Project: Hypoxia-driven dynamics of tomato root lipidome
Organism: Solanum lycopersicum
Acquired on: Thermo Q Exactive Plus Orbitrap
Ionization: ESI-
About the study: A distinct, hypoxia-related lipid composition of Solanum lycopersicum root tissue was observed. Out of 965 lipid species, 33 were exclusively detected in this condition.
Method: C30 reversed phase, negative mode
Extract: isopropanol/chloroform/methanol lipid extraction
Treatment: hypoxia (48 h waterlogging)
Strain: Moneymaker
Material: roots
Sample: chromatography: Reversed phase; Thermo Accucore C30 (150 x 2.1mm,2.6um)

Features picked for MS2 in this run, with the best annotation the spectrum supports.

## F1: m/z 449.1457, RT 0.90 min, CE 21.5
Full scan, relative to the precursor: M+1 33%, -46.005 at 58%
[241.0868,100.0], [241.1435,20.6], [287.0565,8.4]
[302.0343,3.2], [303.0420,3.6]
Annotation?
The ion is C22H25O10-.
Peak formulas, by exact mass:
241.0868 C15H13O3-
287.0565 C15H11O6- (loss of C7H14O4)

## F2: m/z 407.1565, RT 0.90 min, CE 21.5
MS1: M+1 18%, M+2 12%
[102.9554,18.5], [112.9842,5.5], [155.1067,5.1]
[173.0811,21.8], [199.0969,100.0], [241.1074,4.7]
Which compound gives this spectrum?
Likely formula C16H26O9 ([M+HCOO]-, ion C17H27O11-).
Peak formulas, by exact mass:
173.0811 C8H13O4-
199.0969 C10H15O4-
241.1074 C12H17O5- (loss of C5H10O6)

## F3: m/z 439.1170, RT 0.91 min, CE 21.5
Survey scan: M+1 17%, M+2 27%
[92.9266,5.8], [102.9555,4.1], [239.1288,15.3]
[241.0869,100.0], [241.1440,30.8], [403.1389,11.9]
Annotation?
Likely formula C21H24O8 ([M+Cl]-, ion C21H24ClO8-).
Peak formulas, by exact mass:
239.1288 C13H19O4- (loss of C8H5ClO4)
241.0869 C15H13O3- (loss of C6H11ClO5)
241.1440 C13H21O4- (loss of C8H3ClO4)
403.1389 C21H23O8- (loss of HCl)

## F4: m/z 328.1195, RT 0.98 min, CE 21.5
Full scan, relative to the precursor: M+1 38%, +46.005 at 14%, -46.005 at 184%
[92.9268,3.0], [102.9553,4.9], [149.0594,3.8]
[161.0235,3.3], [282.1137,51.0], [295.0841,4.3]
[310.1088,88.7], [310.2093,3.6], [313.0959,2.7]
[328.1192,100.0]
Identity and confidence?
The ion is C18H18NO5-.
Peak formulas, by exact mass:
282.1137 C17H16NO3- (loss of CH2O2)
310.1088 C18H16NO4- (loss of H2O)
328.1192 C18H18NO5- (precursor)

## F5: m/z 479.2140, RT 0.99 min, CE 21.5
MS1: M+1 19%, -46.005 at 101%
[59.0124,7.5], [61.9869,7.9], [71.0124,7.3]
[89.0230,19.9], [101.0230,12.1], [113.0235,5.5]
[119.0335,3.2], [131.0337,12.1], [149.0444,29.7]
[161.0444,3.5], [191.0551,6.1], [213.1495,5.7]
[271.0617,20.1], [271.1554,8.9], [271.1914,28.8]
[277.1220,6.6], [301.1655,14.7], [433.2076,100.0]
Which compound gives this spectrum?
The ion is C21H35O12-.
Peak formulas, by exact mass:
113.0235 C5H5O3-
191.0551 C7H11O6-
213.1495 C12H21O3-
271.1554 C14H23O5-
271.1914 C15H27O4-
301.1655 C15H25O6- (loss of C6H10O6)
433.2076 C20H33O10- (loss of CH2O2)

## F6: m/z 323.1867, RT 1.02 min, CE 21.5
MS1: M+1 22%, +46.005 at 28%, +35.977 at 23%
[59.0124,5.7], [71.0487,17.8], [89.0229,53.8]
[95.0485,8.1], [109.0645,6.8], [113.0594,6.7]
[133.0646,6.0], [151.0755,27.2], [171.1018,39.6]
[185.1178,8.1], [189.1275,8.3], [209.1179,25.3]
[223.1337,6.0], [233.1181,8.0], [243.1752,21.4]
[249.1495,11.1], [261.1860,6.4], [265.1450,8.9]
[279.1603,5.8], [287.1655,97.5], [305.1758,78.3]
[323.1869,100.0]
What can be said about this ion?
The ion is C18H27O5-. Likely class: Fatty Acyls.
Peak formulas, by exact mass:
151.0755 C9H11O2- (loss of C9H16O3)
171.1018 C9H15O3- (loss of C9H12O2)
185.1178 C10H17O3- (loss of C8H10O2)
189.1275 C13H17O- (loss of C5H10O4)
209.1179 C12H17O3- (loss of C6H10O2)
223.1337 C13H19O3- (loss of C5H8O2)
233.1181 C14H17O3- (loss of C4H10O2)
243.1752 C17H23O- (loss of CH4O4)
249.1495 C15H21O3- (loss of C3H6O2)
261.1860 C17H25O2- (loss of CH2O3)
265.1450 C15H21O4- (loss of C3H6O)
279.1603 C16H23O4- (loss of C2H4O)
287.1655 C18H23O3- (loss of 2 H2O)
305.1758 C18H25O4- (loss of H2O)
323.1869 C18H27O5- (precursor)

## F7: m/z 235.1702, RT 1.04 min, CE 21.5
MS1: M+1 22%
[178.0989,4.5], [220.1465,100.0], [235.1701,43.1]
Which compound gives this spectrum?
Likely formula C15H24O2 ([M-H]-, ion C15H23O2-).
Peak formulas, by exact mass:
220.1465 C14H20O2-•
235.1701 C15H23O2- (precursor)
Ranked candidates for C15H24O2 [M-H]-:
2,6-di-tert-butyl-4-methoxyphenol, COc1cc(C(C)(C)C)c(O)c(C(C)(C)C)c1, p=0.22
2,3-dibutyl-4-methoxyphenol, CCCCc1c(O)ccc(OC)c1CCCC, p=0.12
2,5-dibutyl-4-methoxyphenol, CCCCc1cc(OC)c(CCCC)cc1O, p=0.09
2,5-Di-tert-butyl-4-methoxyphenol, COc1cc(C(C)(C)C)c(O)cc1C(C)(C)C, p=0.09
other, p=0.48

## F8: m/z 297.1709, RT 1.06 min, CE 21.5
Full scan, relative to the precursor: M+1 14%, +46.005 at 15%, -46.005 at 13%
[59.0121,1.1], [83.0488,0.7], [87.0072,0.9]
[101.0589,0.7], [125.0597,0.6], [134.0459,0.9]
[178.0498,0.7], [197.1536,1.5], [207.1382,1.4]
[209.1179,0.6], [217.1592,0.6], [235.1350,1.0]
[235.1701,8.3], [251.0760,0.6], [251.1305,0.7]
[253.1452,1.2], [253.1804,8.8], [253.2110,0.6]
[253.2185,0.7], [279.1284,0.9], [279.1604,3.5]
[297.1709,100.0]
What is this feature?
The ion is C16H25O5-.
Peak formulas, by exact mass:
207.1382 C13H19O2- (loss of C3H6O3)
209.1179 C12H17O3- (loss of C4H8O2)
217.1592 C15H21O- (loss of CH4O4)
235.1701 C15H23O2- (loss of CH2O3)
253.1452 C14H21O4- (loss of C2H4O)
253.1804 C15H25O3- (loss of CO2)
279.1604 C16H23O4- (loss of H2O)
297.1709 C16H25O5- (precursor)

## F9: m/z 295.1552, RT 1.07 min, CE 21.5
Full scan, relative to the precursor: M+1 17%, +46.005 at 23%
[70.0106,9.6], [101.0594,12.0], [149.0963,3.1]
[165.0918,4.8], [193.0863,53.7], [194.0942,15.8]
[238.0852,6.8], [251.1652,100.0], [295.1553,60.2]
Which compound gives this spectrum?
Likely formula C16H24O5 ([M-H]-, ion C16H23O5-).
Peak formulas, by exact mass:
165.0918 C10H13O2- (loss of C6H10O3)
193.0863 C11H13O3- (loss of C5H10O2)
194.0942 C11H14O3-•
251.1652 C15H23O3- (loss of CO2)
295.1553 C16H23O5- (precursor)
Ranked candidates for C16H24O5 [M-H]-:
CC(C)C1OC(=O)C2C1C1CCC2(OC(=O)C(C)(C)C)O1, p=0.07
CC(C)CCC(=O)C1(O)CC(=O)C(C(=O)CC(C)C)=C1O, p=0.05
CC1=C(O)C(O)(CC(C)C)C(=O)C(C(=O)CC(C)C)=C1O (in silico), p=0.04
CC(C)CCC1=C(O)C(O)C(=O)C(C(=O)CC(C)C)=C1O, p=0.03
other, p=0.81

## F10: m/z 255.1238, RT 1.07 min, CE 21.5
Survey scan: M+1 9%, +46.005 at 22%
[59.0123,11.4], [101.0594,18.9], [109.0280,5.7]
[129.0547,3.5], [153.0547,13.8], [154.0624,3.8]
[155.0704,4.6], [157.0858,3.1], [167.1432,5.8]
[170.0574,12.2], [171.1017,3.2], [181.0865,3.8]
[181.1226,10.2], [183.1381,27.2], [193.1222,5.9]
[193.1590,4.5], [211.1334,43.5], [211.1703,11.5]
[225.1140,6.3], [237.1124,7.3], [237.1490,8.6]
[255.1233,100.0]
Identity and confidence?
The ion is C13H19O5-.
Peak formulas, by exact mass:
129.0547 C6H9O3- (loss of C7H10O2)
153.0547 C8H9O3- (loss of C5H10O2)
155.0704 C8H11O3- (loss of C5H8O2)
167.1432 C11H19O- (loss of C2O4)
170.0574 C8H10O4-•
171.1017 C9H15O3- (loss of C4H4O2)
181.0865 C10H13O3- (loss of C3H6O2)
181.1226 C11H17O2- (loss of C2H2O3)
183.1381 C11H19O2- (loss of C2O3)
211.1334 C12H19O3- (loss of CO2)
225.1140 C12H17O4- (loss of CH2O)
237.1124 C13H17O4- (loss of H2O)
255.1233 C13H19O5- (precursor)

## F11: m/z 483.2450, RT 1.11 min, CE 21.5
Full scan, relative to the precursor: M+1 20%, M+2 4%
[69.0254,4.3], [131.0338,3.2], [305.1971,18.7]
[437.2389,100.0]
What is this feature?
The ion is C21H39O12-.
Peak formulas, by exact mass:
305.1971 C15H29O6- (loss of C6H10O6)
437.2389 C20H37O10- (loss of CH2O2)

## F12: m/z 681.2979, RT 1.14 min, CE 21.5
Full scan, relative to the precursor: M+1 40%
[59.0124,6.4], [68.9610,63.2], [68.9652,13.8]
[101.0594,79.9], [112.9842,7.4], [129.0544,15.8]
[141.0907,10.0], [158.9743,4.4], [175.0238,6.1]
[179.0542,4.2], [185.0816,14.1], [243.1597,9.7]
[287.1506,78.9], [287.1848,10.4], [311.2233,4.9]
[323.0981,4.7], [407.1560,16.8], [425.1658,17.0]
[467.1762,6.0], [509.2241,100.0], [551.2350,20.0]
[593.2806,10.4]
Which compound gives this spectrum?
Likely formula C29H48O15 ([M+HCOO]-, ion C30H49O17-).
Peak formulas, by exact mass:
175.0238 C6H7O6-
185.0816 C9H13O4-
243.1597 C13H23O4-
287.1506 C14H23O6-
311.2233 C18H31O4-
323.0981 C12H19O10-
407.1560 C17H27O11-
425.1658 C17H29O12-
467.1762 C19H31O13-
509.2241 C22H37O13- (loss of C8H12O4)
551.2350 C24H39O14- (loss of C6H10O3)
593.2806 C27H45O14- (loss of C3H4O3)
Ranked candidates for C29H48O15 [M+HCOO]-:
CCC(C)C(=O)OC1C(CO)OC(OC2(CO)OC(COC(C)=O)C(O)C2O)C(OC(=O)C(C)CC)C1OC(=O)C(C)CC, p=0.07
CCCCC(=O)OC1C(CO)OC(OC2(CO)OC(CO)C(OC(C)=O)C2O)C(OC(=O)CCCC)C1OC(=O)CCCC, p=0.05
CCC(C)C(=O)OC1C(COC(C)=O)OC(OC2(CO)OC(CO)C(O)C2O)C(OC(=O)C(C)CC)C1OC(=O)C(C)CC (in silico), p=0.03
other, p=0.85

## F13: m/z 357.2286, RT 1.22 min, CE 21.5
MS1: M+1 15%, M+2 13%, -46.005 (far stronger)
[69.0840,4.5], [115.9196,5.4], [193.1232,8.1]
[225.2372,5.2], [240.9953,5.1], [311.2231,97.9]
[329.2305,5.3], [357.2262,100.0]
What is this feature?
The ion is C19H33O6-.
Peak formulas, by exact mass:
193.1232 C12H17O2- (loss of C7H16O4)
311.2231 C18H31O4- (loss of CH2O2)
357.2262 C19H33O6- (precursor)

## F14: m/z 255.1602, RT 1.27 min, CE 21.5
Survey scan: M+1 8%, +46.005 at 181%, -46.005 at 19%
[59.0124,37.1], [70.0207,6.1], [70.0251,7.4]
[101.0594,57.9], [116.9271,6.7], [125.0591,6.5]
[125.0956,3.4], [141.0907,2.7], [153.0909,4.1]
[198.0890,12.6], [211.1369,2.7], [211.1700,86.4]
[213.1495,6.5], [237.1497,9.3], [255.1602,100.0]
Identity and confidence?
The ion is C14H23O4-.
Peak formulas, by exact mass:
198.0890 C10H14O4-•
211.1700 C13H23O2- (loss of CO2)
213.1495 C12H21O3- (loss of C2H2O)
237.1497 C14H21O3- (loss of H2O)
255.1602 C14H23O4- (precursor)

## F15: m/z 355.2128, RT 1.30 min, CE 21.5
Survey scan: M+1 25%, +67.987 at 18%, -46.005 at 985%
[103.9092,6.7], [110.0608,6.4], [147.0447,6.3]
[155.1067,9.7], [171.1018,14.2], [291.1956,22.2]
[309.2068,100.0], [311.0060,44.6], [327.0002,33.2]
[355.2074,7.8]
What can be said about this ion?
The ion is C19H31O6-.
Peak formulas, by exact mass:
147.0447 C9H7O2-
171.1018 C9H15O3- (loss of C10H16O3)
291.1956 C18H27O3- (loss of CH2O2 + H2O)
309.2068 C18H29O4- (loss of CH2O2)

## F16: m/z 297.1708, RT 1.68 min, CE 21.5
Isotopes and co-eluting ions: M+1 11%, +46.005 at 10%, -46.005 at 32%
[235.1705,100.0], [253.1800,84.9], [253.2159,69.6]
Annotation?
The ion is C16H25O5-.
Peak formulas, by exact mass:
235.1705 C15H23O2- (loss of CH2O3)
253.1800 C15H25O3- (loss of CO2)

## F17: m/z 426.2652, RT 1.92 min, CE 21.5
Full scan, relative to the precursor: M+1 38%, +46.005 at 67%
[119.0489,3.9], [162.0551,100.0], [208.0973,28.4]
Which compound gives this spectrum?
Likely formula C26H37NO4 ([M-H]-, ion C26H36NO4-).
Peak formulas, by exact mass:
162.0551 C9H8NO2-
208.0973 C11H14NO3-

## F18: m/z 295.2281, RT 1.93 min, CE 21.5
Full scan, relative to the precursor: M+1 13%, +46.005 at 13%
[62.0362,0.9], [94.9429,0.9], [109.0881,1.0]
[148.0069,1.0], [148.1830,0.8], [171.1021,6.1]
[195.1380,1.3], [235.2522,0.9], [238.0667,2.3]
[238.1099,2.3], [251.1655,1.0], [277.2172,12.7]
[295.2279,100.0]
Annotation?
The ion is C18H31O3-. Likely class: Fatty Acyls.
Peak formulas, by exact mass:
171.1021 C9H15O3- (loss of C9H16)
251.1655 C15H23O3- (loss of C3H8)
277.2172 C18H29O2- (loss of H2O)
295.2279 C18H31O3- (precursor)

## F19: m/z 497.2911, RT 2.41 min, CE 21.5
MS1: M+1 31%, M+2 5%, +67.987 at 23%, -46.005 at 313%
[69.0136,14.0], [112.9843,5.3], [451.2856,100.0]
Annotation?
The ion is C30H41O6-.
Peak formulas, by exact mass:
451.2856 C29H39O4- (loss of CH2O2)

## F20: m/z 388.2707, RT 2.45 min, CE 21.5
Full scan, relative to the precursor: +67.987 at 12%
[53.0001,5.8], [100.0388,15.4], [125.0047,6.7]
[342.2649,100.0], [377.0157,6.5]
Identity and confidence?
The ion is C20H38NO6-.
Peak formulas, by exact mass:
342.2649 C19H36NO4- (loss of CH2O2)

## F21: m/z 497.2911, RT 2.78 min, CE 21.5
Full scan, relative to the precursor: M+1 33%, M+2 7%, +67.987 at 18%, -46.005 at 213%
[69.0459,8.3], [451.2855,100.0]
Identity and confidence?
The ion is C30H41O6-.
Peak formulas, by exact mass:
451.2855 C29H39O4- (loss of CH2O2)

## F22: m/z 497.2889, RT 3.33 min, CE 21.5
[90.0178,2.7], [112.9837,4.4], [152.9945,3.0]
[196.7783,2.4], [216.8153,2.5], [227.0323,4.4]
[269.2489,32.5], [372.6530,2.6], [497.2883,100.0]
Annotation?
lysophosphatidylglycerol; LPG 17:0; C23H47O9P; [M-H]-.
Peak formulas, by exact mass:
227.0323 C6H12O7P-
269.2489 C17H33O2-
497.2883 C23H46O9P- (precursor)

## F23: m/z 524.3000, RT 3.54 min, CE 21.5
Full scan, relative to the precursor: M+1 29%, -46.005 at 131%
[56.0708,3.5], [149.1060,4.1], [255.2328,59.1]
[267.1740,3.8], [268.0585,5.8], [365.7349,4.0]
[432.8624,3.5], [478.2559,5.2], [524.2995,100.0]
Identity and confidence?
The ion is C24H47NO9P-. Likely class: Glycerophospholipids.
Peak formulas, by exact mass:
255.2328 C16H31O2-
267.1740 C12H28O4P-
268.0585 C8H15NO7P-
524.2995 C24H47NO9P- (precursor)

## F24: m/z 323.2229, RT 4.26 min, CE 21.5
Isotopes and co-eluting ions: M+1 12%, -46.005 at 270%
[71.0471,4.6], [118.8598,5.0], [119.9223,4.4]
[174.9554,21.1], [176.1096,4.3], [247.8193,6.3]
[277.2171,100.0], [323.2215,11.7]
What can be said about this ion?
The ion is C19H31O4-.
Peak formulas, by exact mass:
277.2171 C18H29O2- (loss of CH2O2)
323.2215 C19H31O4- (precursor)

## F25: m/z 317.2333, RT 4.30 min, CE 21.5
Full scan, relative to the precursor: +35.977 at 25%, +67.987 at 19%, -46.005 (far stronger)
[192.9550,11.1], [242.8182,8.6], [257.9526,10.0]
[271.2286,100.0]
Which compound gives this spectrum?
The ion is C17H33O5-.
Peak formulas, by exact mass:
271.2286 C16H31O3- (loss of CH2O2)
